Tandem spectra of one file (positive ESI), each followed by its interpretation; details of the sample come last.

MsmsSpectrum(spectrum_id=1, precursor=251.1642, precursor_charge="1+", productMz=np.array([233.1537, 251.1644, 123.0805, 149.0962, 107.0856, 163.0577, 99.0441, 215.1432, 173.1327, 175.1120, 133.1012, 191.1431, 105.0699, 145.1013, 109.0648, 177.0732, 95.0856, 207.1380, 119.0856, 93.0699, 135.0805, 147.1168]), RelativeIntensity=np.array([1000, 605, 350, 333, 331, 309, 302, 296, 290, 269, 268, 240, 230, 216, 212, 207, 190, 189, 182, 179, 173, 170]), label=["C15H21O2+ (loss of H2O)", "C15H23O3+ precursor", "C8H11O+", "C10H13O+", "C8H11+", "", "C5H7O2+", "C15H19O+ (loss of 2 H2O)", "C13H17+ (loss of C2H6O3)", "C12H15O+ (loss of C3H8O2)", "C10H13+", "C13H19O+ (loss of C2H4O2)", "C8H9+", "C11H13+", "C7H9O+", "", "C7H11+", "C13H19O2+ (loss of C2H4O)", "C9H11+", "C7H9+", "C9H11O+", "C11H15+"])
The ion is C15H23O3+. (p = 1.00). tR 7.2 min.

MsmsSpectrum(spectrum_id=2, precursor=286.2014, precursor_charge="1+", productMz=np.array([251.1643, 269.1748, 233.1537, 215.1432, 101.0598, 107.0856, 197.1325, 123.1168, 173.1325, 129.0546, 109.1012, 127.0753, 105.0699, 99.0441, 175.1118, 139.0754, 191.1431, 133.1012, 95.0855, 193.1225, 123.0805, 209.1535]), RelativeIntensity=np.array([1000, 834, 747, 332, 312, 304, 301, 242, 197, 193, 183, 143, 135, 129, 112, 111, 105, 104, 101, 93, 80, 75]), label=["C15H23O3+ (loss of H2O + NH3)", "C15H25O4+ (loss of NH3)", "C15H21O2+ (loss of 2 H2O + NH3)", "C15H19O+ (loss of H9NO3)", "C5H9O2+", "C8H11+", "C15H17+ (loss of H11NO4)", "C9H15+", "C13H17+", "C6H9O3+", "C8H13+", "C7H11O2+", "C8H9+", "C5H7O2+", "C12H15O+", "C8H11O2+", "C13H19O+ (loss of C2H9NO3)", "C10H13+", "C7H11+", "C12H17O2+ (loss of C3H11NO2)", "C8H11O+", "C13H21O2+ (loss of C2H7NO2)"])
Ion C15H28NO4+, likely [M+NH4]+ of C15H24O4; structure open. (p = 0.98). tR 7.2 min.

MsmsSpectrum(spectrum_id=3, precursor=295.1904, precursor_charge="1+", productMz=np.array([167.1068, 109.0649, 125.0962, 123.0805, 259.1694, 159.1169, 277.1801, 201.1275, 107.0855, 99.0441, 199.1481, 95.0856, 119.0856, 93.0700, 149.0963, 137.0962, 219.1381, 157.1012, 295.1896, 135.0804, 105.0699, 217.1589]), RelativeIntensity=np.array([1000, 463, 437, 365, 364, 356, 323, 273, 269, 252, 233, 226, 225, 196, 192, 173, 173, 166, 166, 162, 156, 148]), label=["C10H15O2+", "C7H9O+", "C8H13O+", "C8H11O+", "C17H23O2+ (loss of 2 H2O)", "C12H15+", "C17H25O3+ (loss of H2O)", "C14H17O+ (loss of C3H10O3)", "C8H11+", "C5H7O2+", "C15H19+ (loss of C2H8O4)", "C7H11+", "C9H11+", "C7H9+", "C10H13O+", "C9H13O+", "C14H19O2+ (loss of C3H8O2)", "C12H13+", "C17H27O4+ precursor", "C9H11O+", "C8H9+", "C15H21O+ (loss of C2H6O3)"])
Ion C17H27O4+, likely [M+H]+ of C17H26O4; structure open. (p = 0.85). tR 7.2 min.

MsmsSpectrum(spectrum_id=4, precursor=215.0467, precursor_charge="1+", productMz=np.array([175.0156, 187.0156, 215.0470, 161.1326, 95.0856, 179.1432, 81.0701, 119.0856, 117.0699, 133.1013, 115.0542, 135.1169, 95.0492, 205.0260, 91.0543, 105.0700, 137.1327, 97.0649, 83.0857, 93.0700, 109.1013, 123.0806]), RelativeIntensity=np.array([1000, 931, 677, 509, 469, 263, 257, 217, 181, 151, 145, 132, 127, 125, 120, 120, 118, 105, 102, 100, 92, 91]), label=["C6H8O4P+ (loss of C3H4)", "C7H8O4P+ (loss of C2H4)", "C9H12O4P+ precursor", "", "C7H11+", "", "C6H9+", "C9H11+ (loss of HO4P)", "C9H9+ (loss of H3PO4)", "", "C9H7+ (loss of H5O4P)", "", "C6H7O+", "", "C7H7+", "C8H9+", "", "C6H9O+", "C6H11+", "C7H9+", "", "C8H11O+ (loss of CHO3P)"])
Ion C9H12O4P+, likely [M+H]+ of C9H11O4P; structure open. (p = 0.91). tR 7.2 min.

MsmsSpectrum(spectrum_id=5, precursor=267.1591, precursor_charge="1+", productMz=np.array([133.0285, 119.0492, 117.0911, 207.1381, 177.0548, 249.1496, 231.1384, 99.0441, 267.1621, 95.0492, 109.0649, 145.1013, 123.0805, 101.0598, 107.0856, 139.0755, 167.1067, 119.0857, 189.1275, 93.0699, 203.1434, 121.1012]), RelativeIntensity=np.array([1000, 306, 285, 176, 167, 142, 105, 84, 79, 79, 77, 77, 74, 69, 62, 59, 59, 59, 58, 57, 57, 54]), label=["C8H5O2+", "C8H7O+", "C6H13O2+", "C13H19O2+ (loss of C2H4O2)", "", "C15H21O3+ (loss of H2O)", "C15H19O2+ (loss of 2 H2O)", "C5H7O2+", "C15H23O4+ precursor", "C6H7O+", "C7H9O+", "C11H13+", "C8H11O+", "C5H9O2+", "C8H11+", "C8H11O2+", "C10H15O2+", "C9H11+", "C13H17O+ (loss of C2H6O3)", "C7H9+", "C14H19O+ (loss of CH2O2 + H2O)", ""])
The ion is C15H23O4+. (p = 1.00). tR 7.2 min.

MsmsSpectrum(spectrum_id=6, precursor=251.1641, precursor_charge="1+", productMz=np.array([233.1538, 99.0441, 109.1013, 191.1431, 173.1326, 133.1012, 251.1646, 189.1275, 175.1118, 107.0856, 131.0856, 147.1169, 105.0699, 145.1013, 215.1431, 123.0805, 157.1013, 121.1013, 95.0492, 81.0701, 119.0856, 123.1168]), RelativeIntensity=np.array([1000, 343, 322, 322, 273, 260, 235, 227, 208, 188, 161, 138, 127, 120, 109, 92, 92, 90, 89, 86, 83, 82]), label=["C15H21O2+ (loss of H2O)", "C5H7O2+", "C8H13+", "C13H19O+ (loss of C2H4O2)", "C13H17+ (loss of C2H6O3)", "C10H13+", "C15H23O3+ precursor", "C13H17O+ (loss of C2H6O2)", "C12H15O+ (loss of C3H8O2)", "C8H11+", "C10H11+", "C11H15+", "C8H9+", "C11H13+", "C15H19O+ (loss of 2 H2O)", "C8H11O+", "C12H13+ (loss of C3H10O3)", "", "C6H7O+", "C6H9+", "C9H11+", "C9H15+"])
The ion is C15H23O3+. (p = 1.00). tR 7.3 min.

MsmsSpectrum(spectrum_id=7, precursor=336.2382, precursor_charge="1+", productMz=np.array([153.0911, 85.0649, 135.0805, 93.0700, 107.0856, 99.0441, 109.0648, 170.1177, 179.0471, 205.1225, 111.0805, 135.1016, 97.0649, 171.1017, 79.0545]), RelativeIntensity=np.array([1000, 763, 318, 290, 252, 146, 136, 122, 95, 74, 69, 65, 62, 55, 54]), label=["C9H13O2+", "C5H9O+", "C9H11O+", "C7H9+", "C8H11+", "C5H7O2+", "C7H9O+", "C9H16NO2+", "", "C13H17O2+", "C7H11O+", "C6H15O3+", "C6H9O+", "C9H15O3+", "C6H7+"])
Ion C16H34NO6+, likely [M+NH4]+ of C16H30O6; structure open. (p = 0.97). tR 7.3 min.

MsmsSpectrum(spectrum_id=8, precursor=233.1537, precursor_charge="1+", productMz=np.array([233.1536, 175.1118, 173.1326, 215.1428, 215.1070, 123.0805, 145.1013, 133.1012, 191.1431, 131.0856, 157.1014, 173.0964, 157.0649, 105.0700, 187.1120, 159.1169, 159.0805, 119.0857, 107.0855, 95.0856, 187.1482, 95.0492]), RelativeIntensity=np.array([1000, 430, 364, 359, 342, 322, 268, 254, 248, 238, 227, 226, 220, 219, 195, 185, 178, 169, 166, 160, 149, 148]), label=["C15H21O2+ precursor", "C12H15O+ (loss of C3H6O)", "C13H17+ (loss of C2H4O2)", "C15H19O+ (loss of H2O)", "", "C8H11O+", "C11H13+ (loss of C4H8O2)", "C10H13+", "C13H19O+ (loss of C2H2O)", "C10H11+", "C12H13+ (loss of C3H8O2)", "C12H13O+ (loss of C3H8O)", "", "C8H9+", "C13H15O+ (loss of C2H6O)", "C12H15+ (loss of C3H6O2)", "C11H11O+ (loss of C4H10O)", "C9H11+", "C8H11+", "C7H11+", "C14H19+ (loss of CH2O2)", "C6H7O+"])
The ion is C15H21O2+. (p = 1.00). tR 7.3 min.

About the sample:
Source given for the study: environmental samples
Instrument: Q Exactive
Study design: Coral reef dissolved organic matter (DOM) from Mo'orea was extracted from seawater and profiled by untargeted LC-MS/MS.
Setting: coral reef, Mo'orea
Material: seawater DOM (PPL extract)
Method: Q Exactive LC-MS/MS, PPL extract
Data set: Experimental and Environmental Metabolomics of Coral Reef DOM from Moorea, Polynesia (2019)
